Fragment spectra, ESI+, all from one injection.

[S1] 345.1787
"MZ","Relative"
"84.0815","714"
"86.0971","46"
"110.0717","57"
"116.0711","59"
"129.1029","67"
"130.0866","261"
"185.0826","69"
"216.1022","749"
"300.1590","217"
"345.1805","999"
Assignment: Composition C19H25N2O4+; not identified further. tR 0.6 min.
Peak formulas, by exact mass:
- 345.1805 precursor
- 300.1590 C18H22NO3+ (CH3NO lost)
- 216.1022 C13H14NO2+ (C6H11NO2 lost)
- 130.0866 C6H12NO2+
- 129.1029 C6H13N2O+
- 116.0711 C5H10NO2+
- 86.0971 C5H12N+
- 84.0815 C5H10N+

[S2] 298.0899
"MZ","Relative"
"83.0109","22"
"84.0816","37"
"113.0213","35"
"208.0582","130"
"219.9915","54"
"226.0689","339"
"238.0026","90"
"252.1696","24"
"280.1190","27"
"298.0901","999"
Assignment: Ion C11H17NNaO7+, likely [M+Na]+ of C11H17NO7; structure open. tR 0.7 min.
Ranked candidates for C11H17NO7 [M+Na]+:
- CC(O)=NC1C2OCC(O2)C(O)C1OC(C)C(=O)O, p=0.16
- CC(=O)NC1C2COC(O2)C(O)C1OC(C)C(=O)O, p=0.05
- C=CC(=O)OC(C(C=O)NC(C)=O)C(O)C(O)CO, p=0.03
- other, p=0.76
Peak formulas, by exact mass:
- 298.0901 precursor
- 226.0689 C8H13NNaO5+ (C3H4O2 lost)
- 208.0582 C8H11NNaO4+ (C3H6O3 lost)
- 113.0213 C3H6NaO3+ (C8H11NO4 lost)
- 84.0816 C5H10N+
- 83.0109 C2H4NaO2+

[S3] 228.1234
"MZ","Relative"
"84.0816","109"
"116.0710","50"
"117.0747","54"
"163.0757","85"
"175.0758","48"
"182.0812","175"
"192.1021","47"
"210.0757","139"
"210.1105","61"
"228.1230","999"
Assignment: Composition C11H18NO4+; not identified further. tR 0.8 min.
Peak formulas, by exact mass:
- 228.1230 precursor
- 192.1021 C11H14NO2+ (2 H2O lost)
- 182.0812 C9H12NO3+ (C2H6O lost)
- 175.0758 C11H11O2+ (2 H2O + NH3 lost)
- 163.0757 C10H11O2+ (CH7NO2 lost)
- 116.0710 C5H10NO2+ (C6H8O2 lost)
- 84.0816 C5H10N+ (C6H8O4 lost)

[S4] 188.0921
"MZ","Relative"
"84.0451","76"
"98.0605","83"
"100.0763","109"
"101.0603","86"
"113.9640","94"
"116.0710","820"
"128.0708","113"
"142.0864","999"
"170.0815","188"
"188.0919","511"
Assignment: Ion C8H14NO4+, likely [M+H]+ of C8H13NO4; structure open. Class: Carboxylic acids and derivatives. tR 0.9 min.
Peak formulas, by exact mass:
- 188.0919 precursor
- 170.0815 C8H12NO3+ (H2O lost)
- 142.0864 C7H12NO2+ (CH2O2 lost)
- 128.0708 C6H10NO2+ (C2H4O2 lost)
- 116.0710 C5H10NO2+ (C3H4O2 lost)
- 101.0603 C5H9O2+ (C3H5NO2 lost)
- 100.0763 C5H10NO+ (C3H4O3 lost)
- 98.0605 C5H8NO+ (C3H6O3 lost)
- 84.0451 C4H6NO+ (C4H8O3 lost)

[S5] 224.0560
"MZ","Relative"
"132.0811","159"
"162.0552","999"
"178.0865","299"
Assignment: Ion C10H10NO5+, likely [M+H]+ of C10H9NO5; structure open. tR 0.9 min.
Ranked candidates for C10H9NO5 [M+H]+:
- 2,3-dihydro-3,5-dihydroxy-2-oxo-3-indoleacetic acid, O=C(O)CC1(O)C(=O)Nc2ccc(O)cc21, p=0.40
- CC1(OC(=O)O)CC2=CC(=O)C(=O)C=C2N1, p=0.05
- 4,6-dihydroxy-2-oxo-1,3-dihydroquinoline-4-carboxylic acid, O=C1CC(O)(C(=O)O)c2cc(O)ccc2N1, p=0.04
- other, p=0.51
Peak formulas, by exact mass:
- 162.0552 C9H8NO2+ (CH2O3 lost)

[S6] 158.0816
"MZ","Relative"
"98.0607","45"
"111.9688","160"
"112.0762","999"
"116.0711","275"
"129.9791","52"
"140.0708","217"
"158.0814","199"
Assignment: Ion C7H12NO3+, likely [M+H]+ of C7H11NO3; structure open. tR 1.2 min.
Ranked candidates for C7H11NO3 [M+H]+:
- N-acetylproline, CC(=O)N1CCCC1C(=O)O, p=0.35
- other, p=0.65
Peak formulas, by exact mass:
- 158.0814 precursor
- 140.0708 C7H10NO2+ (H2O lost)
- 116.0711 C5H10NO2+ (C2H2O lost)
- 112.0762 C6H10NO+ (CH2O2 lost)
- 98.0607 C5H8NO+ (C2H4O2 lost)

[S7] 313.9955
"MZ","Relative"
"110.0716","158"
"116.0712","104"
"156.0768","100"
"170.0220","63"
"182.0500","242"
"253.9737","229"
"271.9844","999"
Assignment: Formula C8H10BrF2N3O3 ([M+H]+), rings plus double bonds: 4. No structure assigned. tR 1.4 min.
Peak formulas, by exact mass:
- 271.9844 C6H9BrF2N3O2+ (C2H2O lost)
- 253.9737 C6H7BrF2N3O+ (C2H4O2 lost)
- 156.0768 C6H10N3O2+ (C2HBrF2O lost)
- 116.0712 C5H10NO2+ (C3HBrF2N2O lost)
- 110.0716 C5H8N3+

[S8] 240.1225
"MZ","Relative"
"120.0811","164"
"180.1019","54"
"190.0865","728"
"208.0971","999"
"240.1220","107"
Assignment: Ion C12H18NO4+, likely [M+H]+ of C12H17NO4; structure open. tR 1.4 min.
Peak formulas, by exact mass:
- 240.1220 precursor
- 208.0971 C11H14NO3+ (CH4O lost)
- 190.0865 C11H12NO2+ (CH6O2 lost)
- 180.1019 C10H14NO2+ (C2H4O2 lost)
- 120.0811 C8H10N+ (C4H8O4 lost)

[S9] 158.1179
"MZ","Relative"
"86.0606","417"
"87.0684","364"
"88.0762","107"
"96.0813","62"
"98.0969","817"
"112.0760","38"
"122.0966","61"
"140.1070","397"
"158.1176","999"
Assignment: Ion C8H16NO2+, likely [M+H]+ of C8H15NO2; structure open. tR 1.4 min.
Peak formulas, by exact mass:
- 158.1176 precursor
- 140.1070 C8H14NO+ (H2O lost)
- 122.0966 C8H12N+ (2 H2O lost)
- 112.0760 C6H10NO+ (C2H6O lost)
- 98.0969 C6H12N+ (C2H4O2 lost)
- 96.0813 C6H10N+ (C2H6O2 lost)
- 88.0762 C4H10NO+ (C4H6O lost)
- 86.0606 C4H8NO+ (C4H8O lost)

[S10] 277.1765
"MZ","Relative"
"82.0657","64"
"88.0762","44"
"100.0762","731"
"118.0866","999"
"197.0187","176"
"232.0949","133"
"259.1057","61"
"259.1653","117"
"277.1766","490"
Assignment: Ion C12H25N2O5+, likely [M+H]+ of C12H24N2O5; structure open. tR 1.9 min.
Peak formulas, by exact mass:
- 277.1766 precursor
- 259.1653 C12H23N2O4+ (H2O lost)
- 118.0866 C5H12NO2+ (C7H13NO3 lost)
- 100.0762 C5H10NO+ (C7H15NO4 lost)
- 88.0762 C4H10NO+ (C8H15NO4 lost)
- 82.0657 C5H8N+ (C7H17NO5 lost)

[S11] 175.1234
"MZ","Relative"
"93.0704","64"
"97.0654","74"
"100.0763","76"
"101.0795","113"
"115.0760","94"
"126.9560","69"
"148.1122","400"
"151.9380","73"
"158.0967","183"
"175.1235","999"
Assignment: Composition C11H15N2+; not identified further. May be an in-source fragment. tR 1.9 min.
Peak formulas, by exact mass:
- 175.1235 precursor
- 158.0967 C11H12N+ (NH3 lost)
- 148.1122 C10H14N+ (HCN lost)
- 93.0704 C7H9+ (C4H6N2 lost)

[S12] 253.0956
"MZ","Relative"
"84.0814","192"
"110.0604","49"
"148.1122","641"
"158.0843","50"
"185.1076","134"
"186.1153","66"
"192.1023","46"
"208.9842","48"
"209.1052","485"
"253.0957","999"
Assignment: Composition C13H14N2NaO2+; not identified further. This ion alone may not settle the call. tR 2.0 min.
Peak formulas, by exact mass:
- 253.0957 precursor
- 209.1052 C12H14N2Na+ (CO2 lost)
- 186.1153 C12H14N2+•
- 185.1076 C12H13N2+ (CHNaO2 lost)
- 148.1122 C10H14N+ (C3NNaO2 lost)
- 110.0604 C6H8NO+ (C7H6NNaO lost)
- 84.0814 C5H10N+ (C8H4NNaO2 lost)

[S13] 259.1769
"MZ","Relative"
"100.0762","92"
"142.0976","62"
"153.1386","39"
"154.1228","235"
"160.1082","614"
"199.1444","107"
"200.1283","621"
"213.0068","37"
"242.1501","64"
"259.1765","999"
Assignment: Ion C11H23N4O3+, likely [M+H]+ of C11H22N4O3; structure open. Class: Carboxylic acids and derivatives. tR 2.3 min.
Ranked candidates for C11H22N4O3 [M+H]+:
- CC(C)C(NC(=O)CCCCNC(=N)N)C(=O)O (in silico), p=0.19
- other, p=0.81
Peak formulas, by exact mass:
- 259.1765 precursor
- 242.1501 C11H20N3O3+ (NH3 lost)
- 200.1283 C10H18NO3+ (CH5N3 lost)
- 199.1444 C10H19N2O2+ (CH4N2O lost)
- 160.1082 C6H14N3O2+ (C5H9NO lost)
- 154.1228 C9H16NO+ (C2H7N3O2 lost)
- 153.1386 C9H17N2+ (C2H6N2O3 lost)
- 142.0976 C6H12N3O+ (C5H11NO2 lost)
- 100.0762 C5H10NO+ (C6H13N3O2 lost)

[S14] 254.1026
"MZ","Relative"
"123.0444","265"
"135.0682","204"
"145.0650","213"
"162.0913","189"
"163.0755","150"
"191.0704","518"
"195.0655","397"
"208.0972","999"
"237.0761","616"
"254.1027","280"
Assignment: Composition C12H16NO5+; not identified further. Class: Carboxylic acids and derivatives. tR 2.4 min.
Peak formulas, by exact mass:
- 254.1027 precursor
- 237.0761 C12H13O5+ (NH3 lost)
- 208.0972 C11H14NO3+ (CH2O2 lost)
- 195.0655 C10H11O4+ (C2H5NO lost)
- 191.0704 C11H11O3+ (CH5NO2 lost)
- 163.0755 C10H11O2+ (C2H5NO3 lost)
- 162.0913 C10H12NO+ (C2H4O4 lost)
- 145.0650 C10H9O+ (C2H7NO4 lost)
- 135.0682 C8H9NO+•
- 123.0444 C7H7O2+ (C5H9NO3 lost)

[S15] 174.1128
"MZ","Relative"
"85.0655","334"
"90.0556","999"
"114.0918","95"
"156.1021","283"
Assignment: Ion C8H16NO3+, likely [M+H]+ of C8H15NO3; structure open. tR 2.5 min.
Peak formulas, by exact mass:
- 156.1021 C8H14NO2+ (H2O lost)
- 114.0918 C6H12NO+ (C2H4O2 lost)
- 90.0556 C3H8NO2+ (C5H8O lost)
- 85.0655 C5H9O+ (C3H7NO2 lost)

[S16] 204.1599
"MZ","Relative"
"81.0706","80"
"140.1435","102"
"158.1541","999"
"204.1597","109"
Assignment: Ion C10H22NO3+, likely [M+H]+ of C10H21NO3; structure open. tR 2.5 min.
Ranked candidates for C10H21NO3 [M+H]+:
- NC(CCCCCCCCO)C(=O)O (in silico), p=0.17
- other, p=0.83
Peak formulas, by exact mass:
- 204.1597 precursor
- 158.1541 C9H20NO+ (CH2O2 lost)
- 140.1435 C9H18N+ (CH2O2 + H2O lost)
- 81.0706 C6H9+ (C4H13NO3 lost)

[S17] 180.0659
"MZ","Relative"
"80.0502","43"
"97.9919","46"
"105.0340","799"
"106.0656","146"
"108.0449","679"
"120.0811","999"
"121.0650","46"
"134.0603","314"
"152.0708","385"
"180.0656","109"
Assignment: Composition C9H10NO3+; not identified further. tR 2.5 min.
Peak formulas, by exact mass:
- 180.0656 precursor
- 152.0708 C8H10NO2+ (CO lost)
- 134.0603 C8H8NO+ (CH2O2 lost)
- 121.0650 C8H9O+ (CHNO2 lost)
- 108.0449 C6H6NO+ (C3H4O2 lost)
- 106.0656 C7H8N+ (C2H2O3 lost)
- 105.0340 C7H5O+ (C2H5NO2 lost)
- 80.0502 C5H6N+ (C4H4O3 lost)

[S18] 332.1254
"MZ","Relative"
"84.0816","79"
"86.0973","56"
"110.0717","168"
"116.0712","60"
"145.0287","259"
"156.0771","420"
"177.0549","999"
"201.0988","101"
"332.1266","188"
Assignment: Ion C16H18N3O5+, likely [M+H]+ of C16H17N3O5; structure open. tR 2.7 min.
Ranked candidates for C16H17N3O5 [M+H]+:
- COc1cc(C=CC(=O)NC(Cc2cnc[nH]2)C(=O)O)ccc1O (in silico), p=0.18
- other, p=0.82
Peak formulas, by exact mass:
- 332.1266 precursor
- 177.0549 C10H9O3+ (C6H9N3O2 lost)
- 156.0771 C6H10N3O2+ (C10H8O3 lost)
- 145.0287 C9H5O2+ (C7H13N3O3 lost)
- 116.0712 C5H10NO2+
- 110.0717 C5H8N3+
- 86.0973 C5H12N+
- 84.0816 C5H10N+

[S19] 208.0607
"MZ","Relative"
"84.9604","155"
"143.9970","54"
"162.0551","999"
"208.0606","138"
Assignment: Ion C10H10NO4+, likely [M+H]+ of C10H9NO4; structure open. tR 2.7 min.
Peak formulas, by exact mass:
- 208.0606 precursor
- 162.0551 C9H8NO2+ (CH2O2 lost)

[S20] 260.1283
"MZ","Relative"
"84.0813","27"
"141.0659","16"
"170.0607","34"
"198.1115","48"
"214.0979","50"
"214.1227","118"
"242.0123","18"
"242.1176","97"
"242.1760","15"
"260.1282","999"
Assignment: Composition C15H18NO3+; not identified further. tR 2.8 min.
Peak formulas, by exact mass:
- 260.1282 precursor
- 242.1176 C15H16NO2+ (H2O lost)
- 214.1227 C14H16NO+ (CH2O2 lost)
- 170.0607 C11H8NO+ (C4H10O2 lost)
- 84.0813 C5H10N+ (C10H8O3 lost)

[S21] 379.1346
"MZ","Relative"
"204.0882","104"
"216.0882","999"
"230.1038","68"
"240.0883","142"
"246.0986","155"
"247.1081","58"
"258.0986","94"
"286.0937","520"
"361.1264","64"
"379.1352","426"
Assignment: Composition C15H19N6O6+; not identified further. tR 2.9 min.
Peak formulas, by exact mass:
- 379.1352 precursor
- 361.1264 C15H17N6O5+ (H2O lost)
- 286.0937 C13H12N5O3+ (C2H7NO3 lost)
- 247.1081 C13H15N2O3+ (C2H4N4O3 lost)

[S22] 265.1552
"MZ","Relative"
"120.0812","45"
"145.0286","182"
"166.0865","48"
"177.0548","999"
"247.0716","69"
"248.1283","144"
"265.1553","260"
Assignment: Best structure, with high confidence: Feruloylputrescine, COc1cc(C=CC(=O)NCCCCN)ccc1O (C14H20N2O3, [M+H]+). tR 2.9 min.
Ranked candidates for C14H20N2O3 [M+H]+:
- Feruloylputrescine, COc1cc(C=CC(=O)NCCCCN)ccc1O, p=0.91
- other, p=0.09
Peak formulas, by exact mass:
- 265.1553 precursor
- 248.1283 C14H18NO3+ (NH3 lost)
- 177.0548 C10H9O3+ feruloyl acylium
- 166.0865 C9H12NO2+ (C5H9NO lost)
- 145.0286 C9H5O2+ (C5H16N2O lost)
- 120.0812 C8H10N+ (C6H11NO3 lost)

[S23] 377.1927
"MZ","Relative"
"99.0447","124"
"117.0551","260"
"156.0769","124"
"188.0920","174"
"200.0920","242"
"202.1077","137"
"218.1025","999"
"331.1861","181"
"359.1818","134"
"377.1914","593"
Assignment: Ion C16H29N2O8+, likely [M+H]+ of C16H28N2O8; structure open. tR 2.9 min.
Peak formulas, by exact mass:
- 377.1914 precursor
- 359.1818 C16H27N2O7+ (H2O lost)
- 331.1861 C15H27N2O6+ (CH2O2 lost)
- 218.1025 C9H16NO5+ (C7H13NO3 lost)
- 202.1077 C9H16NO4+ (C7H13NO4 lost)
- 200.0920 C9H14NO4+ (C7H15NO4 lost)
- 188.0920 C8H14NO4+ (C8H15NO4 lost)
- 117.0551 C5H9O3+
- 99.0447 C5H7O2+

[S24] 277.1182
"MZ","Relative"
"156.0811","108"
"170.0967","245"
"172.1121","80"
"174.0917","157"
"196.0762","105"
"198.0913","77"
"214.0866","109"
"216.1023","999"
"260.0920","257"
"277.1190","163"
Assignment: Composition C14H17N2O4+; not identified further. tR 3.0 min.
Ranked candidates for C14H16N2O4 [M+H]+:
- O=C(O)CC(NCCc1c[nH]c2ccccc12)C(=O)O, p=0.10
- other, p=0.90
Peak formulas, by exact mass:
- 277.1190 precursor
- 260.0920 C14H14NO4+ (NH3 lost)
- 216.1023 C13H14NO2+ (CH3NO2 lost)
- 214.0866 C13H12NO2+ (CH5NO2 lost)
- 198.0913 C13H12NO+ (CH5NO3 lost)
- 196.0762 C13H10NO+ (CH7NO3 lost)
- 174.0917 C11H12NO+ (C3H5NO3 lost)
- 172.1121 C12H14N+ (C2H3NO4 lost)
- 170.0967 C12H12N+ (C2H5NO4 lost)
- 156.0811 C11H10N+ (C3H7NO4 lost)

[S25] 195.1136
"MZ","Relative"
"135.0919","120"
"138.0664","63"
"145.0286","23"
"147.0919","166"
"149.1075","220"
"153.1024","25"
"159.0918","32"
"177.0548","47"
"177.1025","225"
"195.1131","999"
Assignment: Ion C10H15N2O2+, likely [M+H]+ of C10H14N2O2; structure open. Class: Diazines. tR 3.0 min.
Ranked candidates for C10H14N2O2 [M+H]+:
- 4-(5,6-dimethylpyrazin-2-yl)but-3-ene-1,2-diol, Cc1ncc(C=CC(O)CO)nc1C, p=0.07
- Cc1cnc(C=CC(O)CO)c(C)n1 (in silico), p=0.04
- other, p=0.89
Peak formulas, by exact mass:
- 195.1131 precursor
- 177.1025 C10H13N2O+ (H2O lost)
- 159.0918 C10H11N2+ (2 H2O lost)
- 153.1024 C8H13N2O+ (C2H2O lost)
- 149.1075 C9H13N2+ (CH2O2 lost)
- 147.0919 C9H11N2+ (CH4O2 lost)
- 135.0919 C8H11N2+ (C2H4O2 lost)

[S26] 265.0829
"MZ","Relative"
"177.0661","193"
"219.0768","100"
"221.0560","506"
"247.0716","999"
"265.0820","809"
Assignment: Tentative composition C12H13N2O5+. tR 3.0 min.
Peak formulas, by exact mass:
- 265.0820 precursor
- 247.0716 C12H11N2O4+ (H2O lost)
- 221.0560 C10H9N2O4+ (C2H4O lost)
- 219.0768 C11H11N2O3+ (CH2O2 lost)
- 177.0661 C9H9N2O2+ (C3H4O3 lost)

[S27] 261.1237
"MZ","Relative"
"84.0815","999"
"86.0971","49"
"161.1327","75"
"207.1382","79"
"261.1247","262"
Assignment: Composition C14H17N2O3+; not identified further. tR 3.0 min.
Peak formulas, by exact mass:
- 261.1247 precursor
- 161.1327 C12H17+ (C2N2O3 lost)
- 86.0971 C5H12N+ (C9H5NO3 lost)
- 84.0815 C5H10N+ (C9H7NO3 lost)

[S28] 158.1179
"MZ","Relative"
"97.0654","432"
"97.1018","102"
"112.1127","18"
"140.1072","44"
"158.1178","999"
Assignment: Composition C8H16NO2+; not identified further. tR 3.0 min.
Peak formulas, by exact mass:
- 158.1178 precursor
- 140.1072 C8H14NO+ (H2O lost)
- 112.1127 C7H14N+ (CH2O2 lost)
- 97.1018 C7H13+ (CH3NO2 lost)
- 97.0654 C6H9O+ (C2H7NO lost)

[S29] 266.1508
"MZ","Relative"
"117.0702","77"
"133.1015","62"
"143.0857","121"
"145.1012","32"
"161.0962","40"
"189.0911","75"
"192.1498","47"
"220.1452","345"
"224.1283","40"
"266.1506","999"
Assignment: Ion C13H20N3O3+, likely [M+H]+ of C13H19N3O3; structure open. tR 3.1 min.
Peak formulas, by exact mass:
- 266.1506 precursor
- 224.1283 C12H18NO3+ (CH2N2 lost)
- 220.1452 C12H18N3O+ (CH2O2 lost)
- 192.1498 C11H18N3+ (C2H2O3 lost)
- 189.0911 C12H13O2+ (CH7N3O lost)
- 161.0962 C11H13O+ (C2H7N3O2 lost)
- 145.1012 C11H13+ (C2H7N3O3 lost)
- 143.0857 C11H11+ (C2H9N3O3 lost)
- 133.1015 C10H13+ (C3H7N3O3 lost)
- 117.0702 C9H9+ (C4H11N3O3 lost)

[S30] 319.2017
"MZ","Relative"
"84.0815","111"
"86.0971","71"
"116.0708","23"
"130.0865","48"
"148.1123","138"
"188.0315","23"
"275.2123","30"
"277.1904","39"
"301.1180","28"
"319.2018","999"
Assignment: Ion C18H27N2O3+, likely [M+H]+ of C18H26N2O3; structure open. tR 3.1 min.
Peak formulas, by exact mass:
- 319.2018 precursor
- 277.1904 C16H25N2O2+ (C2H2O lost)
- 275.2123 C17H27N2O+ (CO2 lost)
- 148.1123 C10H14N+ (C8H13NO3 lost)
- 130.0865 C6H12NO2+ (C12H15NO lost)
- 116.0708 C5H10NO2+
- 86.0971 C5H12N+
- 84.0815 C5H10N+

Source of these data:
Source: Mus musculus
Acquired on: Q Exactive
Study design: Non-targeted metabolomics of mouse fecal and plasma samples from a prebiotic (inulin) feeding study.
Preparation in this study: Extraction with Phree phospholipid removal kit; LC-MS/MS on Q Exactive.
Sample metadata: extract: Phree phospholipid removal kit; material: feces; treatment: inulin prebiotic
Study: Plasma and Fecal Samples
Keywords: metabolomics, plasma
